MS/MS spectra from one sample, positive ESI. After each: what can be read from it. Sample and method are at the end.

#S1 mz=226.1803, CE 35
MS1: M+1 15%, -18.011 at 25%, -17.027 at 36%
strong (>30%): 55.0540 [C4H7+ loss of C9H17NO2] 67.0539 [C5H7+ loss of C8H17NO2] 69.0696 [C5H9+ loss of C8H15NO2] 79.0539 [C6H7+ loss of C7H17NO2] 81.0695 [C6H9+ loss of C7H15NO2] 83.0852 [C6H11+ loss of C7H13NO2] 91.0539 93.0695 [C7H9+ loss of C6H15NO2] 95.0852 [C7H11+ loss of C6H13NO2] 107.0851 [C8H11+ loss of C5H13NO2]
medium (5-30%): 57.0696 [C4H9+ loss of C9H15NO2] 97.0644 [C6H9O+ loss of C7H15NO] 97.1007 [C7H13+ loss of C6H11NO2] 121.1008 [C9H13+ loss of C4H11NO2]
Call: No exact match. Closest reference: FA 13:1;O2 ([M+H-H2O]+ 227.1642), shifted by -0.9840 (+HN -O). 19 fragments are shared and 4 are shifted. That gives C13H24NO2+. Most simply O replaced by NH (such as acid to amide), position undetermined. The scaffold is a hypothesis. Eluted at 2.5 min.

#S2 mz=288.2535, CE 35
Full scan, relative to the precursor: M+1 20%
strong (>30%): 88.0754 [C4H10NO+] 106.0859 [C4H12NO2+ loss of C12H22O]
medium (5-30%): 57.0696 [C4H9+] 70.0648 [C4H8N+] 227.2001 [C14H27O2+ loss of C2H7NO]
weak (<5%): 95.0852 [C7H11+ loss of C9H23NO3] 288.2526 [C16H34NO3+ (precursor)]
Call: [M+H]+ of Lauryl diethanolamide (C16H33NO3); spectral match. CCCCCCCCCCCC(=O)N(CCO)CCO Branching and double-bond position are not determined by this spectrum. Eluted at 2.4 min.

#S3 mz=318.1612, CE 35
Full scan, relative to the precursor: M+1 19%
strong (>30%): 261.1030 [C14H14FN2O2+ loss of C3H7N] 318.1609 [C17H21FN3O2+ (precursor)]
medium (5-30%): 58.0648 [C3H8N+] 70.0648 [C4H8N+] 72.0805 [C4H10N+] 179.0375 205.0403 [C10H6FN2O2+ loss of C7H15N] 219.0558 [C11H8FN2O2+ loss of C6H13N] 221.0718 [C11H10FN2O2+ loss of C6H11N]
weak (<5%): 84.0805 [C5H10N+] 88.0753 [C4H10NO+] 205.0770 [C11H10FN2O+ loss of C6H11NO]
Call: Composition C17H21FN3O2+; not identified further. Possibly formed in the source. Confidence 0.99. Eluted at 2.4 min.

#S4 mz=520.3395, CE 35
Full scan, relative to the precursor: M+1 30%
strong (>30%): 104.1068 [C5H14NO+] 184.0731 [C5H15NO4P+]
medium (5-30%): 86.0962 [C5H12N+] 124.9996 [C2H6O4P+] 520.3384 [C26H51NO7P+ (precursor)]
Call: LPC 18:2, C26H50NO7P, [M+H]+; lysophosphatidylcholine by its class-specific fragments. Double-bond position and branching are not determined. Eluted at 2.3 min.

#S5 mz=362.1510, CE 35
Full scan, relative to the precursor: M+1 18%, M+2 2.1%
strong (>30%): 261.1032 [C14H14FN2O2+ loss of C4H7NO2] 318.1610 [C17H21FN3O2+ loss of CO2] 362.1508 [C18H21FN3O4+ (precursor)]
medium (5-30%): 58.0650 [C3H8N+] 70.0649 [C4H8N+] 72.0806 [C4H10N+] 84.0806 [C5H10N+] 219.0563 [C11H8FN2O2+ loss of C7H13NO2] 221.0719 [C11H10FN2O2+ loss of C7H11NO2]
weak (<5%): 205.0406 [C10H6FN2O2+ loss of C8H15NO2] 247.0876 [C13H12FN2O2+ loss of C5H9NO2]
Call: Level 2: Levofloxacin | C18H20FN3O4 | [M+H]+ | C1(C)COc2c(N3CCN(C)CC3)c(F)cc3c(=O)c(C(=O)O)cn1c23. Eluted at 2.4 min.

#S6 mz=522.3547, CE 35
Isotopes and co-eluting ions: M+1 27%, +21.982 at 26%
strong (>30%): 104.1068 [C5H14NO+] 184.0732 [C5H15NO4P+]
medium (5-30%): 86.0963 [C5H12N+] 124.9997 [C2H6O4P+] 522.3538 [C26H53NO7P+ (precursor)]
weak (<5%): 60.0807 [C3H10N+]
Call: Lipid: LPC 18:1 (C26H52NO7P, [M+H]+). The chain is known only by its carbons and double bonds. Eluted at 2.4 min.

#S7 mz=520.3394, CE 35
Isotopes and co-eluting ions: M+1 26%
strong (>30%): 104.1068 [C5H14NO+] 184.0732 [C5H15NO4P+]
medium (5-30%): 86.0963 [C5H12N+] 124.9997 [C2H6O4P+] 520.3386 [C26H51NO7P+ (precursor)]
Call: Fragments are those of a lysophosphatidylcholine. Mass fits LPC 18:2, C26H50NO7P, as [M+H]+. The chain is known only by its carbons and double bonds. Eluted at 2.4 min.

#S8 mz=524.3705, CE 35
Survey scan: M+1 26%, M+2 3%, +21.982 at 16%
strong (>30%): 104.1068 [C5H14NO+] 184.0732 [C5H15NO4P+]
medium (5-30%): 86.0963 [C5H12N+] 124.9997 [C2H6O4P+] 524.3698 [C26H55NO7P+ (precursor)]
Call: Level 3: LPC 18:0 | C26H54NO7P | [M+H]+. Eluted at 2.5 min.

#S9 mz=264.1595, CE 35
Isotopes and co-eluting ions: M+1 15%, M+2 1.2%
strong (>30%): 88.0754 [C4H10NO+ loss of C11H12O2] 149.0958 [C10H13O+ loss of C5H9NO2]
medium (5-30%): 70.0648 [C4H8N+ loss of C11H14O3] 109.0645 [C7H9O+ loss of C8H13NO2] 121.0645 [C8H9O+ loss of C7H13NO2] 128.1067 [C7H14NO+ loss of C8H8O2] 264.1593 [C15H22NO3+ (precursor)]
Call: Composition C15H22NO3+; not identified further. Confidence 1.00. Eluted at 2.4 min.

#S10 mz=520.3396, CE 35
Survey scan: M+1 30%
strong (>30%): 104.1067 [C5H14NO+] 184.0733 [C5H15NO4P+]
medium (5-30%): 86.0962 [C5H12N+] 105.1101 124.9996 [C2H6O4P+] 185.0767
Call: Lipid: LPC 18:2 (C26H50NO7P, [M+H]+). Double-bond position and branching are not determined. Eluted at 2.5 min.

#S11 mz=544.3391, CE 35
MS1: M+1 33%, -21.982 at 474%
strong (>30%): 104.1068 [C5H14NO+] 184.0732
medium (5-30%): 86.0963 [C5H12N+] 124.9997 544.3388 [C26H52NNaO7P+ (precursor)]
Call: Composition C26H52NNaO7P+; not identified further. Likely class: Glycerophospholipids. Another ion of the same compound would help confirm this. Confidence 0.94. Eluted at 2.3 min.

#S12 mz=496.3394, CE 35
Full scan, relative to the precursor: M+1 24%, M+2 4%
strong (>30%): 104.1069 [C5H14NO+] 184.0733 [C5H15NO4P+]
medium (5-30%): 86.0963 [C5H12N+] 105.1102 124.9997 [C2H6O4P+] 185.0767
weak (<5%): 60.0807 [C3H10N+] 87.0997
Call: LPC 16:0, C24H50NO7P, [M+H]+; lysophosphatidylcholine by its class-specific fragments. Branching and the place of the chain on the backbone are not determined. Eluted at 2.4 min.

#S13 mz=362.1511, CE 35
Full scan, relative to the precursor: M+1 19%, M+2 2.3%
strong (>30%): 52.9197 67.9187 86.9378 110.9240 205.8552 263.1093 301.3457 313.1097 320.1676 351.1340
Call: No annotation. Eluted at 2.5 min.

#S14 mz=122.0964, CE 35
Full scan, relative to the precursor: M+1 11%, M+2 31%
strong (>30%): 42.0336 [C2H4N+ loss of C6H8] 83.0601
medium (5-30%): 66.0336 [C4H4N+ loss of C4H8]
weak (<5%): 107.0600
Call: C8H12N+; most likely C8H11N as [M+H]+. No structure assigned. Confidence 0.94. Eluted at 2.4 min.
Structure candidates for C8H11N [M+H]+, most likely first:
Phenethylamine, NCCc1ccccc1 (9%)
2,6-Xylidine, Cc1cccc(C)c1N (4%)
other (87%)

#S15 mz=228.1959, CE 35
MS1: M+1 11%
strong (>30%): 55.0540 [C4H7+ loss of C9H19NO2] 67.0539 [C5H7+ loss of C8H19NO2] 69.0696 [C5H9+ loss of C8H17NO2] 81.0695 [C6H9+ loss of C7H17NO2] 83.0852 [C6H11+ loss of C7H15NO2] 95.0851 [C7H11+ loss of C6H15NO2] 109.1008 [C8H13+ loss of C5H13NO2]
medium (5-30%): 57.0696 [C4H9+ loss of C9H17NO2] 79.0540 [C6H7+ loss of C7H19NO2] 93.0695 [C7H9+ loss of C6H17NO2] 97.1009 [C7H13+ loss of C6H13NO2] 133.1006 [C10H13+ loss of C3H13NO2] 145.9661 175.1477 [C13H19+ loss of 2 H2O + NH3]
Call: Composition C13H26NO2+; not identified further. Confidence 1.00. Eluted at 2.4 min.

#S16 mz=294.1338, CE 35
strong (>30%): 149.0957 [C10H13O+ loss of C5H7NO4]
medium (5-30%): 72.0441 [C3H6NO+] 73.0281 [C3H5O2+] 84.0805 [C5H10N+] 109.0644 [C7H9O+ loss of C8H11NO4] 121.0644 [C8H9O+ loss of C7H11NO4] 130.0859 [C6H12NO2+ loss of C9H8O3] 248.1275 [C14H18NO3+ loss of CH2O2]
weak (<5%): 148.9764
Call: C15H20NO5+; most likely C15H19NO5 as [M+H]+. No structure assigned. Confidence 0.97. Eluted at 2.4 min.

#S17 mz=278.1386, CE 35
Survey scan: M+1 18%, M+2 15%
strong (>30%): 114.0909 [C6H12NO+ loss of C9H8O3] 121.0643 [C8H9O+ loss of C7H11NO3] 142.0858 [C7H12NO2+ loss of C8H8O2] 149.0956 [C10H13O+ loss of C5H7NO3]
medium (5-30%): 56.0492 [C3H6N+] 84.0804 [C5H10N+ loss of C10H10O4] 100.0389 [C4H6NO2+ loss of C11H14O2] 102.0545 [C4H8NO2+ loss of C11H12O2] 109.0643 [C7H9O+ loss of C8H11NO3] 159.0799 [C11H11O+ loss of C4H9NO3] 170.0806 [C8H12NO3+ loss of C7H8O] 177.0904 [C11H13O2+ loss of C4H7NO2] 278.1382 [C15H20NO4+ (precursor)]
Call: Composition C15H20NO4+; not identified further. Likely class: Carboxylic acids and derivatives. Confidence 0.99. Eluted at 2.4 min.

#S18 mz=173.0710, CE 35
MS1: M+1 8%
strong (>30%): 91.0538 [C7H7+ loss of C3H2N2O] 118.0647 [C8H8N+ loss of C2HNO]
medium (5-30%): 145.0756 [C9H9N2+ loss of CO] 146.0596 [C9H8NO+ loss of HCN] 173.0705 [C10H9N2O+ (precursor)]
weak (<5%): 105.0695 [C8H9+ loss of C2N2O] 131.0851
Call: Composition C10H9N2O+; not identified further. Confidence 1.00. Eluted at 2.3 min.

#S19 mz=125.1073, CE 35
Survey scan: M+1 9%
strong (>30%): 69.0444 [C3H5N2+ loss of C4H8] 125.1069 [C7H13N2+ (precursor)]
medium (5-30%): 41.0384 [C3H5+ loss of C4H8N2] 42.0336 [C2H4N+ loss of C5H9N] 57.0696 [C4H9+ loss of C3H4N2] 81.0444 [C4H5N2+ loss of C3H8] 84.0441 95.0600 [C5H7N2+ loss of C2H6] 96.0678 97.0756 [C5H9N2+ loss of C2H4] 109.0756 [C6H9N2+ loss of CH4] 110.0834
weak (<5%): 56.0492 [C3H6N+ loss of C4H7N]
Call: Composition C7H13N2+; not identified further. Confidence 1.00. Eluted at 2.4 min.

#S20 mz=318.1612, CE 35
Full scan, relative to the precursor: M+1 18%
strong (>30%): 58.0650 [C3H8N+] 261.1032 [C14H14FN2O2+ loss of C3H7N] 318.1609 [C17H21FN3O2+ (precursor)]
medium (5-30%): 70.0650 [C4H8N+] 72.0807 [C4H10N+] 84.0807 [C5H10N+] 179.0379 219.0562 [C11H8FN2O2+ loss of C6H13N] 221.0719 [C11H10FN2O2+ loss of C6H11N]
weak (<5%): 85.0886 205.0406 [C10H6FN2O2+ loss of C7H15N] 205.0768 [C11H10FN2O+ loss of C6H11NO] 247.0879 316.1446
Call: Composition C17H21FN3O2+; not identified further. Likely class: Quinolines and derivatives. Possibly formed in the source. Confidence 0.99. Eluted at 2.4 min.

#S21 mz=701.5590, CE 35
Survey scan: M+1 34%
strong (>30%): 184.0732 [C5H15NO4P+]
medium (5-30%): 86.0962 [C5H12N+] 124.9995 [C2H6O4P+]
Call: [M+H]+ of SM 34:2;O2, C39H77N2O6P. Confidence 0.97. Eluted at 2.3 min.

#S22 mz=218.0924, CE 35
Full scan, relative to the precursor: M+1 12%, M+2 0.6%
strong (>30%): 145.0756 [C9H9N2+ loss of C2H3NO2] 147.0549 [C8H7N2O+ loss of C3H5NO]
medium (5-30%): 118.0647 [C8H8N+ loss of C3H4N2O2] 130.0647 [C9H8N+ loss of C2H4N2O2] 157.0755 [C10H9N2+ loss of CH3NO2]
weak (<5%): 146.0597 [C9H8NO+ loss of C2H4N2O]
Call: C11H12N3O2+; most likely C11H11N3O2 as [M+H]+. No structure assigned. Confidence 0.86. Eluted at 2.4 min.

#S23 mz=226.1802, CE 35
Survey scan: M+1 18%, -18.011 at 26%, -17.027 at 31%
strong (>30%): 55.0540 [C4H7+ loss of C9H17NO2] 67.0539 [C5H7+ loss of C8H17NO2] 69.0696 [C5H9+ loss of C8H15NO2] 79.0539 [C6H7+ loss of C7H17NO2] 81.0696 [C6H9+ loss of C7H15NO2] 83.0852 [C6H11+ loss of C7H13NO2] 91.0539 93.0695 [C7H9+ loss of C6H15NO2] 95.0852 [C7H11+ loss of C6H13NO2] 107.0852 [C8H11+ loss of C5H13NO2]
medium (5-30%): 43.0541 57.0696 [C4H9+ loss of C9H15NO2] 97.0645 [C6H9O+ loss of C7H15NO] 121.1007 [C9H13+ loss of C4H11NO2]
Call: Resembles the [M+H-H2O]+ spectrum of FA 13:1;O2 (m/z 227.1642); the precursor differs by +HN -O. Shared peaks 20, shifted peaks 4. Ion formula C13H24NO2+. Most simply O replaced by NH (such as acid to amide), position undetermined. The link is tentative. Eluted at 2.4 min.

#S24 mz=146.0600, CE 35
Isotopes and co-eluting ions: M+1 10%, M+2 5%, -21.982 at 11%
strong (>30%): 91.0539 [C7H7+ loss of C2HNO] 146.0596 [C9H8NO+ (precursor)]
medium (5-30%): 62.9288 77.0382 [C6H5+ loss of C3H3NO] 84.0804 87.0438 92.0572 95.0488 104.0490 [C7H6N+ loss of C2H2O] 118.0648 [C8H8N+ loss of CO] 119.0681 128.0489 [C9H6N+ loss of H2O]
weak (<5%): 43.0177 [C2H3O+ loss of C7H5N] 117.0570 [C8H7N+•]
Call: Composition C9H8NO+; not identified further. Confidence 0.99. Eluted at 2.4 min.

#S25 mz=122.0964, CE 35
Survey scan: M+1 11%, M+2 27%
strong (>30%): 122.0960 [C8H12N+ (precursor)]
medium (5-30%): 53.0384 [C4H5+ loss of C4H7N] 79.0539 [C6H7+ loss of C2H5N] 81.0695 [C6H9+ loss of C2H3N]
weak (<5%): 41.0384 [C3H5+ loss of C5H7N] 42.0336 [C2H4N+ loss of C6H8] 55.0540 [C4H7+ loss of C4H5N] 61.0394 65.0383 [C5H5+ loss of C3H7N] 66.0462 95.0487 95.0600 106.0647 [C7H8N+ loss of CH4] 107.0726 [C7H9N+•]
Call: Composition C8H12N+; not identified further. Likely class: Pyridines and derivatives. Confidence 1.00. Eluted at 2.4 min.

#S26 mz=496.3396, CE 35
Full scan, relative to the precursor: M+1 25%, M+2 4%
strong (>30%): 104.1067 [C5H14NO+] 184.0731 [C5H15NO4P+]
medium (5-30%): 86.0961 [C5H12N+] 105.1100 124.9995 [C2H6O4P+] 185.0765
weak (<5%): 60.0805 [C3H10N+] 87.0995
Call: Lipid: LPC 16:0 (C24H50NO7P, [M+H]+). The spectrum gives chain length, not branching or attachment site. Eluted at 2.3 min.

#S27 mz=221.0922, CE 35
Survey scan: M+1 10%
strong (>30%): 130.0647 [C9H8N+ loss of C2H5NO3] 132.0440 [C8H6NO+ loss of C3H7NO2] 158.0595 [C10H8NO+ loss of CH5NO2] 175.0860 [C10H11N2O+ loss of CH2O2]
medium (5-30%): 72.0441 [C3H6NO+ loss of C8H7NO2] 82.0284 [C4H4NO+ loss of C7H9NO2] 91.0540 [C7H7+ loss of C4H6N2O3] 94.0648 [C6H8N+ loss of C5H5NO3] 105.0695 [C8H9+ loss of C3H4N2O3] 107.0487 [C7H7O+ loss of C4H6N2O2] 121.0640 [C8H9O+ loss of C3H4N2O2] 122.0682 150.0992 157.0755 [C10H9N2+ loss of CH2O2 + H2O]
Call: C11H13N2O3+; most likely C11H12N2O3 as [M+H]+. No structure assigned. Confidence 0.99. Eluted at 2.3 min.
Structure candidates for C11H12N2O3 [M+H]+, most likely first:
Oxindolylalanine, NC(CC1C(=O)Nc2ccccc21)C(=O)O (47%)
O=C(O)C1CC2c3ccccc3NOC2N1 (7%)
O=C(O)C1CC2(O)c3ccccc3NC2N1 (4%)
O=C(O)C1NC2Nc3ccccc3C2C1O (4%)
other (38%)

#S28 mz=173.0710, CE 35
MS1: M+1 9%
strong (>30%): 91.0539 [C7H7+ loss of C3H2N2O] 118.0647 [C8H8N+ loss of C2HNO]
medium (5-30%): 146.0596 [C9H8NO+ loss of HCN] 173.0704 [C10H9N2O+ (precursor)]
weak (<5%): 131.0851
Call: C10H9N2O+; most likely C10H8N2O as [M+H]+. No structure assigned. Confidence 0.92. Eluted at 2.4 min.

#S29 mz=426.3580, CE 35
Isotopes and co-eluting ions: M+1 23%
strong (>30%): 85.0281 [C4H5O2+]
medium (5-30%): 60.0805 [C3H10N+] 191.0851 426.3573 [C25H48NO4+ (precursor)]
Call: Composition C25H48NO4+; not identified further. Likely class: Fatty Acyls. Confidence 1.00. Eluted at 2.4 min.

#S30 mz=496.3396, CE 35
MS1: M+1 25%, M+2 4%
strong (>30%): 104.1069 [C5H14NO+] 184.0732 [C5H15NO4P+]
medium (5-30%): 86.0963 [C5H12N+] 124.9997 [C2H6O4P+] 496.3390 [C24H51NO7P+ (precursor)]
Call: lysophosphatidylcholine; LPC 16:0; C24H50NO7P; [M+H]+. Eluted at 2.4 min.

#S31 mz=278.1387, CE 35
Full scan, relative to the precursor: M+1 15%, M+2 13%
strong (>30%): 114.0909 [C6H12NO+ loss of C9H8O3] 121.0644 [C8H9O+ loss of C7H11NO3] 142.0859 [C7H12NO2+ loss of C8H8O2] 149.0957 [C10H13O+ loss of C5H7NO3]
medium (5-30%): 56.0492 [C3H6N+] 84.0805 [C5H10N+ loss of C10H10O4] 100.0390 [C4H6NO2+ loss of C11H14O2] 102.0546 [C4H8NO2+ loss of C11H12O2] 109.0644 [C7H9O+ loss of C8H11NO3] 170.0807 [C8H12NO3+ loss of C7H8O] 177.0907 [C11H13O2+ loss of C4H7NO2] 278.1382 [C15H20NO4+ (precursor)]
weak (<5%): 159.0798 [C11H11O+ loss of C4H9NO3]
Call: Composition C15H20NO4+; not identified further. Likely class: Carboxylic acids and derivatives. Confidence 0.99. Eluted at 2.4 min.

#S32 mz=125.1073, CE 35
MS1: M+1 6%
strong (>30%): 69.0444 [C3H5N2+ loss of C4H8] 125.1069 [C7H13N2+ (precursor)]
medium (5-30%): 41.0384 [C3H5+ loss of C4H8N2] 42.0336 [C2H4N+ loss of C5H9N] 57.0696 [C4H9+ loss of C3H4N2] 81.0444 [C4H5N2+ loss of C3H8] 95.0600 [C5H7N2+ loss of C2H6] 96.0678 97.0756 [C5H9N2+ loss of C2H4] 109.0756 [C6H9N2+ loss of CH4] 110.0834
weak (<5%): 56.0492 [C3H6N+ loss of C4H7N] 84.0441
Call: Composition C7H13N2+; not identified further. Confidence 1.00. Eluted at 2.3 min.

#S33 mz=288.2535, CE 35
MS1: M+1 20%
strong (>30%): 88.0754 [C4H10NO+] 106.0859 [C4H12NO2+ loss of C12H22O]
medium (5-30%): 57.0696 [C4H9+] 70.0648 [C4H8N+] 227.2002 [C14H27O2+ loss of C2H7NO] 288.2528 [C16H34NO3+ (precursor)]
Call: Level 2: Lauryl diethanolamide | C16H33NO3 | [M+H]+ | C(CO)N(CCO)C(=O)CCCCCCCCCCC Chain isomers are possible. Eluted at 2.5 min.

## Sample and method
Organism or sample type: Homo sapiens
MS platform: Thermo Orbitrap Fusion Lumos Tribrid
Study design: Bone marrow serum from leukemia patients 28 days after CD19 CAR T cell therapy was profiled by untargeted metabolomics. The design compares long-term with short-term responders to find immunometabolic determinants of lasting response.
Material: bone marrow serum
Treatment: CD19 CAR T cell therapy
Time: day 28 after CAR T infusion
Method: HILIC positive
Clinical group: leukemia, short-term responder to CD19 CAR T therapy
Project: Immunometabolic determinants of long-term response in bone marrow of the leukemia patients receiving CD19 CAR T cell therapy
